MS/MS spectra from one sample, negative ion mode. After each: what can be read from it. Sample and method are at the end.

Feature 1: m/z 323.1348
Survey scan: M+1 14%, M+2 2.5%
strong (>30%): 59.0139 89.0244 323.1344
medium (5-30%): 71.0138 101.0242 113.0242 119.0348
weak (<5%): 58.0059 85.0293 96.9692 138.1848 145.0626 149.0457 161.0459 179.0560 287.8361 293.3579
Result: The ion is C13H23O9-. Retention 272 s. CE 30.
Fragment ions: 323.1344: C13H23O9- (precursor); 179.0560: C6H11O6- (loss of C7H12O3); 161.0459: C6H9O5- (loss of C7H14O4); 149.0457: C5H9O5- (loss of C8H14O4); 119.0348: C4H7O4-; 113.0242: C5H5O3-; 101.0242: C4H5O3-; 89.0244: C3H5O3-; 85.0293: C4H5O2-; 71.0138: C3H3O2-; 59.0139: C2H3O2-

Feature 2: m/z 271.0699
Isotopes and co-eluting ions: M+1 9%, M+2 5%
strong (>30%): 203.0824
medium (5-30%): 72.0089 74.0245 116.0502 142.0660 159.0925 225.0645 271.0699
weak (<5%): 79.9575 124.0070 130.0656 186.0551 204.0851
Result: The ion is C12H12N2NaO4-. This ion alone may not settle the call. Retention 271 s. CE 30.
Fragment ions: 271.0699: C12H12N2NaO4- (precursor); 225.0645: C11H10N2NaO2- (loss of CH2O2); 203.0824: C11H11N2O2- (loss of CHNaO2); 159.0925: C10H11N2- (loss of C2HNaO4); 142.0660: C10H8N- (loss of C2H4NNaO4); 116.0502: C8H6N- (loss of C4H6NNaO4); 74.0245: C2H4NO2- (loss of C10H8NNaO2); 72.0089: C2H2NO2- (loss of C10H10NNaO2)

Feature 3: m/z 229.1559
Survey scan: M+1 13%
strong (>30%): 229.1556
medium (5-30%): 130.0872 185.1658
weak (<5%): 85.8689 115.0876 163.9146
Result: Likely formula C11H22N2O3 ([M-H]-, ion C11H21N2O3-). Likely class: Carboxylic acids and derivatives. Retention 289 s. CE 30.
Chance of each structure for C11H22N2O3 [M-H]-: Valylleucine, CC(C)CC(NC(=O)C(N)C(C)C)C(=O)O: 19%; ValylIsoleucine, CCC(C)C(NC(=O)C(N)C(C)C)C(=O)O: 10%; something else: 71%
Fragment ions: 229.1556: C11H21N2O3- (precursor); 185.1658: C10H21N2O- (loss of CO2); 130.0872: C6H12NO2- (loss of C5H9NO); 115.0876: C5H11N2O- (loss of C6H10O2)

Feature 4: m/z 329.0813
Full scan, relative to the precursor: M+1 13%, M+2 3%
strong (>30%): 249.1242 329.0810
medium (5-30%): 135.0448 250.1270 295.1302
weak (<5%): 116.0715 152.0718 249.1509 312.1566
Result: Likely formula C13H18N2O6S ([M-H]-, ion C13H17N2O6S-). Retention 269 s. CE 30.
Chance of each structure for C13H18N2O6S [M-H]-: NCCCCN=C(O)C=Cc1ccc(O)c(OS(=O)(=O)O)c1: 13%; something else: 87%
Fragment ions: 329.0810: C13H17N2O6S- (precursor); 249.1242: C13H17N2O3- (loss of SO3); 135.0448: C8H7O2- (loss of C5H10N2O4S)

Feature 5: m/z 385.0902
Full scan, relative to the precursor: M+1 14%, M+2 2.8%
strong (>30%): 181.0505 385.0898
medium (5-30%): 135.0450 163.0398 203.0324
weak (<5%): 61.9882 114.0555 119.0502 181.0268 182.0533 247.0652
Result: The ion is C18H18NaO8-. This ion alone may not settle the call. Retention 275 s. CE 30.
Fragment ions: 385.0898: C18H18NaO8- (precursor); 203.0324: C9H8NaO4- (loss of C9H10O4); 181.0505: C9H9O4-; 163.0398: C9H7O3-; 135.0450: C8H7O2-

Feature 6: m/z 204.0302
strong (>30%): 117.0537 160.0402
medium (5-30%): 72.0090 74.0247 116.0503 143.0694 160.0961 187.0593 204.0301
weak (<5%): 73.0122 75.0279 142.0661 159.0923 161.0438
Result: Likely formula C10H7NO4 ([M-H]-, ion C10H6NO4-). Retention 270 s. CE 30.
Chance of each structure for C10H7NO4 [M-H]-: xanthurenic acid, O=C(O)c1cc(O)c2cccc(O)c2n1: 6%; 1H-indole-2,7-dicarboxylic acid, O=C(O)c1cc2cccc(C(=O)O)c2[nH]1: 5%; something else: 89%
Fragment ions: 204.0301: C10H6NO4- (precursor); 160.0402: C9H6NO2- (loss of CO2); 116.0503: C8H6N- (loss of C2O4); 72.0090: C2H2NO2- (loss of C8H4O2)

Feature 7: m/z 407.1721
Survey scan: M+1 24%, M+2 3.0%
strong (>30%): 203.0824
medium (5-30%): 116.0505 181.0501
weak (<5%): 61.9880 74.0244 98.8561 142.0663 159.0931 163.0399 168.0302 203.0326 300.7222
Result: The ion is C22H23N4O4-. Retention 268 s. CE 30.
Fragment ions: 203.0824: C11H11N2O2-; 181.0501: C9H9O4-; 159.0931: C10H11N2-; 116.0505: C8H6N-

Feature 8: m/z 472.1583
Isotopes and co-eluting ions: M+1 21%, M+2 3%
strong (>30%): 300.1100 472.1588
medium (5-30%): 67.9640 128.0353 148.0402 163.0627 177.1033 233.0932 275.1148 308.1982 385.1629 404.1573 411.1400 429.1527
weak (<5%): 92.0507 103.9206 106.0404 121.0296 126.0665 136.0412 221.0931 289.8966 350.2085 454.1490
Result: Likely formula C20H23N7O7 ([M-H]-, ion C20H22N7O7-). Likely class: Carboxylic acids and derivatives. Retention 263 s. CE 30.
Chance of each structure for C20H23N7O7 [M-H]-: N=c1nc(O)c2c([nH]1)N=CC(CNc1ccc(C(=O)NC(CCC(=O)O)C(=O)O)cc1)N2CO: 14%; CN1C(=O)c2nc(N)nc(=O)n2CC1CNc1ccc(C(=O)NC(CCC(=O)O)C(=O)O)cc1: 7%; Nc1nc(O)c2c(n1)NC(CNc1ccc(C(=O)NC(CCC(=O)O)C(=O)O)cc1)CN2C=O: 4%; something else: 75%
Fragment ions: 472.1588: C20H22N7O7- (precursor); 454.1490: C20H20N7O6- (loss of H2O); 429.1527: C19H21N6O6- (loss of HNCO); 404.1573: C18H22N5O6- (loss of C2N2O); 385.1629: C18H21N6O4- (loss of C2HNO3); 300.1100: C14H14N5O3- (loss of C6H8N2O4); 275.1148: C13H15N4O3- (loss of C7H7N3O4); 233.0932: C12H13N2O3-; 221.0931: C11H13N2O3-; 177.1033: C10H13N2O-; 163.0627: C7H7N4O-; 148.0402: C8H6NO2-; 136.0412: C7H6NO2-; 128.0353: C5H6NO3-; 126.0665: C5H8N3O-; 121.0296: C7H5O2-; 106.0404: C5H4N3-; 92.0507: C6H6N-

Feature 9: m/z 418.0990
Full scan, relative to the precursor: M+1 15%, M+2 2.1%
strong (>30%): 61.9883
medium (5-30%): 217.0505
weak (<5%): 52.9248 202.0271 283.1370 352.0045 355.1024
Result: Level 4: C16H20NO12-. Retention 278 s. CE 30.
Fragment ions: 217.0505: C12H9O4-

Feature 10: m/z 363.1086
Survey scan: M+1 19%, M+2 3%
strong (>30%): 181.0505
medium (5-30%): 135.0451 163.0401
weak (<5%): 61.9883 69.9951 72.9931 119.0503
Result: The ion is C18H19O8-. Likely class: Phenylpropanoic acids. Retention 274 s. CE 30.
Fragment ions: 181.0505: C9H9O4- (loss of C9H10O4); 163.0401: C9H7O3-; 135.0451: C8H7O2-

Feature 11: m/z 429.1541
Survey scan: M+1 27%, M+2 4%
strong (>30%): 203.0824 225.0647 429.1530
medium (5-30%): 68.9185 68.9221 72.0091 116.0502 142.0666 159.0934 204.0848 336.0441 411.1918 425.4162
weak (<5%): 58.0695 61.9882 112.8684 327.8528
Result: The ion is C22H22N4NaO4-. This ion alone may not settle the call. Retention 273 s. CE 30.
Fragment ions: 429.1530: C22H22N4NaO4- (precursor); 225.0647: C11H10N2NaO2-; 203.0824: C11H11N2O2-; 159.0934: C10H11N2-; 142.0666: C10H8N-; 116.0502: C8H6N-; 72.0091: C2H2NO2-

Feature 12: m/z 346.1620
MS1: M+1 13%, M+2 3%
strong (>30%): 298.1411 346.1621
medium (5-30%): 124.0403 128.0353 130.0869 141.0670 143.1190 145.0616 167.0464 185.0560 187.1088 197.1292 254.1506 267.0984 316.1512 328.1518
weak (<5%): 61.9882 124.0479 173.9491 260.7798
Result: Likely formula C14H25N3O7 ([M-H]-, ion C14H24N3O7-). Likely class: Polypeptides. Retention 268 s. CE 30.
Chance of each structure for C14H25N3O7 [M-H]-: Glu-Ser-Leu, CC(C)CC(NC(=O)C(CO)NC(=O)C(N)CCC(=O)O)C(=O)O: 13%; Glu-Ser-Ile, CCC(C)C(NC(=O)C(CO)NC(=O)C(N)CCC(=O)O)C(=O)O: 9%; something else: 78%
Fragment ions: 346.1621: C14H24N3O7- (precursor); 328.1518: C14H22N3O6- (loss of H2O); 316.1512: C13H22N3O6- (loss of CH2O); 298.1411: C13H20N3O5- (loss of CH4O2); 267.0984: C12H15N2O5- (loss of C2H9NO2); 254.1506: C12H20N3O3- (loss of C2H4O4); 197.1292: C10H17N2O2- (loss of C4H7NO5); 187.1088: C8H15N2O3- (loss of C6H9NO4); 185.0560: C7H9N2O4- (loss of C7H15NO3); 167.0464: C7H7N2O3- (loss of C7H17NO4); 145.0616: C5H9N2O3-; 143.1190: C7H15N2O-; 141.0670: C6H9N2O2-; 130.0869: C6H12NO2-; 128.0353: C5H6NO3-; 124.0403: C6H6NO2-

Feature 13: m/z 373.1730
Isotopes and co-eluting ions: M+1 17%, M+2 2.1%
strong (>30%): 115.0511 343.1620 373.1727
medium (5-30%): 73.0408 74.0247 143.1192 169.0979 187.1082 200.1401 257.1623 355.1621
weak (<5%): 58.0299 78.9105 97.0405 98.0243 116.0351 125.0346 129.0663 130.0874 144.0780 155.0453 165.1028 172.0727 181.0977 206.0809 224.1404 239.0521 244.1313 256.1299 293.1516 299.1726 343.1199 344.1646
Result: The ion is C15H25N4O7-. Likely class: Polypeptides. Retention 285 s. CE 30.
Fragment ions: 373.1727: C15H25N4O7- (precursor); 355.1621: C15H23N4O6- (loss of H2O); 343.1620: C14H23N4O6- (loss of CH2O); 299.1726: C13H23N4O4- (loss of C2H2O3); 257.1623: C11H21N4O3- (loss of C4H4O4); 256.1299: C11H18N3O4- (loss of C4H7NO3); 224.1404: C11H18N3O2- (loss of C4H7NO5); 200.1401: C9H18N3O2- (loss of C6H7NO5); 187.1082: C8H15N2O3- (loss of C7H10N2O4); 181.0977: C9H13N2O2- (loss of C6H12N2O5); 169.0979: C8H13N2O2-; 143.1192: C7H15N2O-; 115.0511: C4H7N2O2-; 98.0243: C4H4NO2-; 97.0405: C4H5N2O-; 74.0247: C2H4NO2-; 73.0408: C2H5N2O-; 58.0299: C2H4NO-

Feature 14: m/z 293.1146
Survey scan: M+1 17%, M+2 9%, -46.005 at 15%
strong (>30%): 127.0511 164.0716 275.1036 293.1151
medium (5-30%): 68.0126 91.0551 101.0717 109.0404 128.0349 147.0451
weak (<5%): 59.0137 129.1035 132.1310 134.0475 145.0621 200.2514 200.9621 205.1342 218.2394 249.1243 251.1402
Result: The ion is C14H17N2O5-. Likely class: Carboxylic acids and derivatives. Retention 284 s. CE 30.
Fragment ions: 293.1151: C14H17N2O5- (precursor); 275.1036: C14H15N2O4- (loss of H2O); 205.1342: C12H17N2O- (loss of C2O4); 164.0716: C9H10NO2- (loss of C5H7NO3); 147.0451: C9H7O2- (loss of C5H10N2O3); 128.0349: C5H6NO3- (loss of C9H11NO2); 127.0511: C5H7N2O2- (loss of C9H10O3); 109.0404: C5H5N2O- (loss of C9H12O4); 101.0717: C4H9N2O- (loss of C10H8O4); 91.0551: C7H7-

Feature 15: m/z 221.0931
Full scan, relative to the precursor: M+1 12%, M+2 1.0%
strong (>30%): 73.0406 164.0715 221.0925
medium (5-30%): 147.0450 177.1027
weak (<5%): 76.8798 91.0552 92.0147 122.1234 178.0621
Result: The ion is C11H13N2O3-. Likely class: Carboxylic acids and derivatives. Retention 268 s. CE 30.
Fragment ions: 221.0925: C11H13N2O3- (precursor); 177.1027: C10H13N2O- (loss of CO2); 164.0715: C9H10NO2- (loss of C2H3NO); 147.0450: C9H7O2- (loss of C2H6N2O); 73.0406: C2H5N2O- (loss of C9H8O2)

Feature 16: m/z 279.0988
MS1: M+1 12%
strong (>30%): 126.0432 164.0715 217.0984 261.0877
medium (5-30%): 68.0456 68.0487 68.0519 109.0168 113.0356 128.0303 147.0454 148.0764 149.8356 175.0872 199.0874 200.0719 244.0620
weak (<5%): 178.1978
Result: [M-H]- of Asp-Phe (C13H16N2O5); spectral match. NC(CC(=O)O)C(O)=NC(Cc1ccccc1)C(=O)O. Retention 287 s. CE 30.
Fragment ions: 261.0877: C13H13N2O4- (loss of H2O); 244.0620: C13H10NO4- (loss of H2O + NH3); 217.0984: C12H13N2O2- (loss of CH2O3); 200.0719: C12H10NO2- (loss of CH5NO3); 199.0874: C12H11N2O- (loss of CH4O4); 175.0872: C10H11N2O- (loss of C3H4O4); 164.0715: C9H10NO2- (loss of C4H5NO3); 148.0764: C9H10NO- (loss of C4H5NO4); 147.0454: C9H7O2- (*C(Cc1ccccc1)C(=O)O); 126.0432: C5H6N2O2-•; 113.0356: C4H5N2O2- (loss of C9H10O3); 109.0168: C5H3NO2-•

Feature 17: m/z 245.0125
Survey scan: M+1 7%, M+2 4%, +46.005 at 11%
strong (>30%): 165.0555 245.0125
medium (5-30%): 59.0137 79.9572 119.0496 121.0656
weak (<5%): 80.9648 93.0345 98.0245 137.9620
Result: Likely formula C9H10O6S ([M-H]-, ion C9H9O6S-). Retention 273 s. CE 30.
Chance of each structure for C9H10O6S [M-H]-: 2-[4-(sulfooxy)phenyl]propanoic acid, CC(C(=O)O)c1ccc(OS(=O)(=O)O)cc1: 13%; 3-[4-(sulfooxy)phenyl]propanoic acid, O=C(O)CCc1ccc(OS(=O)(=O)O)cc1: 12%; 3-(3-Hydroxyphenyl)propionic acid sulfate, O=C(O)CCc1cccc(OS(=O)(=O)O)c1: 11%; something else: 64%
Fragment ions: 245.0125: C9H9O6S- (precursor); 165.0555: C9H9O3- (loss of SO3); 121.0656: C8H9O- (loss of CO5S); 119.0496: C8H7O- (loss of CH2O5S); 93.0345: C6H5O- (loss of C3H4O5S); 80.9648: HO3S- (loss of C9H8O3); 59.0137: C2H3O2- (loss of C7H6O4S)

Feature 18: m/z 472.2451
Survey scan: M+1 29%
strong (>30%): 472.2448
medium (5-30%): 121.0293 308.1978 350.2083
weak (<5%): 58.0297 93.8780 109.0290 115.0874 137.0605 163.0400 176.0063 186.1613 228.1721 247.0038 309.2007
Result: The ion is C25H34N3O6-. Likely class: Phenols. Retention 289 s. CE 30.
Fragment ions: 472.2448: C25H34N3O6- (precursor); 350.2083: C18H28N3O4- (loss of C7H6O2); 308.1978: C16H26N3O3- (loss of C9H8O3); 228.1721: C11H22N3O2-; 186.1613: C9H20N3O-; 163.0400: C9H7O3-; 137.0605: C8H9O2-; 121.0293: C7H5O2-; 115.0874: C5H11N2O-; 109.0290: C6H5O2-; 58.0297: C2H4NO-

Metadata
Acquired on: Thermo Scientific Q Exactive Plus
